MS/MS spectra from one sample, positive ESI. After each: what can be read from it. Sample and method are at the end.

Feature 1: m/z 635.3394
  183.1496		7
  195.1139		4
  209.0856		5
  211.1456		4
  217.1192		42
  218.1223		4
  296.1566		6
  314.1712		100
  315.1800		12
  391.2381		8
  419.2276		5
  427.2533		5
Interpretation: C30H47N6O9+; most likely C30H46N6O9 as [M+H]+. No structure assigned. (p = 0.91). RT = 3.0 min.
Peak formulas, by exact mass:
m/z 183.1496 C10H19N2O+
m/z 195.1139 C10H15N2O2+
m/z 296.1566 C9H22N5O6+
m/z 314.1712 C14H24N3O5+
m/z 391.2381 C25H31N2O2+
Chance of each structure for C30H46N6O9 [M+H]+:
CC(C)CC(NC(=O)C1CCCN1C(=O)C1CCC(=O)N1)C(=O)N1CCCC1C(=O)N1CCCC1C(=O)NC(C(=O)O)C(C)O (in silico), p=13%
CCC(C)C(NC(=O)C1CCCN1C(=O)C1CCC(=O)N1)C(=O)N1CCCC1C(=O)N1CCCC1C(=O)NC(C(=O)O)C(C)O (in silico), p=3%
something else, p=84%

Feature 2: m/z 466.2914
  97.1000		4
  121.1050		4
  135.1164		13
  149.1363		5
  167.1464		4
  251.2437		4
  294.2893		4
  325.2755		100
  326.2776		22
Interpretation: [M+H]+ of LPE 17:1, C22H44NO7P (rule-based lipid annotation). RT = 5.8 min.
Peak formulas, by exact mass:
m/z 97.1000 C7H13+
m/z 135.1164 C10H15+
m/z 325.2755 C20H37O3+

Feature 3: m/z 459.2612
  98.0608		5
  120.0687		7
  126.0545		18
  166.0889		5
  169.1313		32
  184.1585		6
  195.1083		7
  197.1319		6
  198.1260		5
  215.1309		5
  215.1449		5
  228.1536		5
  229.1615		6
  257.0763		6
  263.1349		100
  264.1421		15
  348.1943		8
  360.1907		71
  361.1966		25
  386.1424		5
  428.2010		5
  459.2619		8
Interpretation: C24H35N4O5+; most likely C24H34N4O5 as [M+H]+. No structure assigned. Class: Polypeptides. (p = 0.95). RT = 3.1 min.
Peak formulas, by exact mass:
m/z 98.0608 C5H8NO+
m/z 126.0545 C6H8NO2+
m/z 195.1083 C5H15N4O4+
m/z 197.1319 C15H17+
m/z 198.1260 C14H16N+
m/z 263.1349 C9H19N4O5+
m/z 348.1943 C23H26NO2+
m/z 360.1907 C19H26N3O4+
m/z 459.2619 precursor
Chance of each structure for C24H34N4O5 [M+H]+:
CC(C)C(N)C(=O)N1CCCC1C(=O)N1CCCC1C(=O)NC(Cc1ccccc1)C(=O)O (in silico), p=23%
something else, p=77%

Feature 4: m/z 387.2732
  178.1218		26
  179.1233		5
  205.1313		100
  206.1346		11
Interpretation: Composition C20H36N4NaO2+; not identified further. (p = 0.98). RT = 3.5 min.
Peak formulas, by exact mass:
m/z 178.1218 C11H16NO+

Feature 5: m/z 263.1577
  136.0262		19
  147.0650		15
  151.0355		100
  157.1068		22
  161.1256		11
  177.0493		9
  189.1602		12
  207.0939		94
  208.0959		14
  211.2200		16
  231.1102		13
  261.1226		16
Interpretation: Unknown. RT = 6.4 min

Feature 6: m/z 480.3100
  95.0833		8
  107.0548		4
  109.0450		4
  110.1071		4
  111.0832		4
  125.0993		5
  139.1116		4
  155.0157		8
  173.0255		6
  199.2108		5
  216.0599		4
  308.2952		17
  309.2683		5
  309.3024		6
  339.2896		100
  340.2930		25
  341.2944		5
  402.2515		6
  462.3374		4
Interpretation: lysophosphatidylethanolamine; LPE 18:1; C23H46NO7P; [M+H]+. RT = 6.1 min.
Peak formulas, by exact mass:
m/z 139.1116 C9H15O+
m/z 308.2952 C20H38NO+
m/z 339.2896 C21H39O3+

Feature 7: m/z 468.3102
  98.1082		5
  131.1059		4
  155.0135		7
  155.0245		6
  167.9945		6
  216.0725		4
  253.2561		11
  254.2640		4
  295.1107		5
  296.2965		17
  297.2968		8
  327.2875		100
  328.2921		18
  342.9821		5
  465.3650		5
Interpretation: LPE 17:0, C22H46NO7P, [M+H]+; lysophosphatidylethanolamine by its class-specific fragments. RT = 6.3 min.
Peak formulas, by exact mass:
m/z 131.1059 C7H15O2+
m/z 296.2965 C19H38NO+
m/z 327.2875 C20H39O3+

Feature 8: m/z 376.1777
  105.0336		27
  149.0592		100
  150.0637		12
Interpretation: [M+NH4]+ of C20H22O6: Triethylene glycol dibenzoate, O=C(OCCOCCOCCOC(=O)c1ccccc1)c1ccccc1. Class: Benzene and substituted derivatives. (p = 0.97). RT = 5.7 min.
Peak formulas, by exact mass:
m/z 105.0336 C7H5O+ benzoyl
m/z 149.0592 C9H9O2+
Chance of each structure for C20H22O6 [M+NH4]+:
Triethylene glycol dibenzoate, O=C(OCCOCCOCCOC(=O)c1ccccc1)c1ccccc1, p=97%
something else, p=3%

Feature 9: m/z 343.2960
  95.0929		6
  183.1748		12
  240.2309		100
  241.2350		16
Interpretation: Composition C19H39N2O3+; not identified further. Class: Carboxylic acids and derivatives. (p = 1.00). RT = 4.8 min.
Peak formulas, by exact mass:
m/z 183.1748 C12H23O+
m/z 240.2309 C15H30NO+

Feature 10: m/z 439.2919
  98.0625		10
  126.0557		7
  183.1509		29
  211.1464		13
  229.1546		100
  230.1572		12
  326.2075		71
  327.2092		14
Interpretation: C22H39N4O5+; most likely C22H38N4O5 as [M+H]+. No structure assigned. (p = 0.96). RT = 3.2 min.
Peak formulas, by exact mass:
m/z 126.0557 C6H8NO2+
m/z 211.1464 C16H19+
m/z 229.1546 C11H21N2O3+
m/z 326.2075 C16H28N3O4+
Chance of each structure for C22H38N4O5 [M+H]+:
CC(C)CC(N)C(=O)N1CCCC1C(=O)N1CCCC1C(=O)NC(CC(C)C)C(=O)O, p=9%
CCC(C)C(N)C(=O)N1CCCC1C(=O)N1CCCC1C(=O)NC(CC(C)C)C(=O)O (in silico), p=7%
CCC(C)C(NC(=O)C1CCCN1C(=O)C1CCCN1C(=O)C(N)CC(C)C)C(=O)O (in silico), p=4%
CCC(C)C(N)C(=O)N1CCCC1C(=O)N1CCCC1C(=O)NC(C(=O)O)C(C)CC (in silico), p=4%
something else, p=76%

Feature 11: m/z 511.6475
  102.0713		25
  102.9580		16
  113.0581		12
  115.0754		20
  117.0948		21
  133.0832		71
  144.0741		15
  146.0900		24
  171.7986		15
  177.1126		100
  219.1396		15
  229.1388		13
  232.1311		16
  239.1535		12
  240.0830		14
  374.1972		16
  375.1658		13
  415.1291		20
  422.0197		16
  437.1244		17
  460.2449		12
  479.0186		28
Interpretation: Not annotated. RT = 4.0 min

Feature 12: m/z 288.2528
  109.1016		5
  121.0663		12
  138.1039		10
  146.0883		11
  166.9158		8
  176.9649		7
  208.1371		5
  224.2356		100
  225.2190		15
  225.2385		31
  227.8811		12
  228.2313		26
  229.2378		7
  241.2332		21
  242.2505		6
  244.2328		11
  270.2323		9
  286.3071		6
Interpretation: Composition C16H34NO3+; not identified further. (p = 0.97). RT = 4.9 min.
Peak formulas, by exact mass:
m/z 109.1016 C8H13+
m/z 224.2356 C15H30N+
m/z 225.2190 C15H29O+
m/z 228.2313 C14H30NO+

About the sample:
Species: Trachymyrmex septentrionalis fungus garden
Mass spectrometer: maXis
Material: fungus garden
Method: C18 UHPLC, maXis Q-TOF ESI
Extract: DCM:MeOH 2:1
Title: 20180213 NSF FGA metadata MassIVE
Tags: Fungus-growing Ants, Trachymyrmex septentrionalis
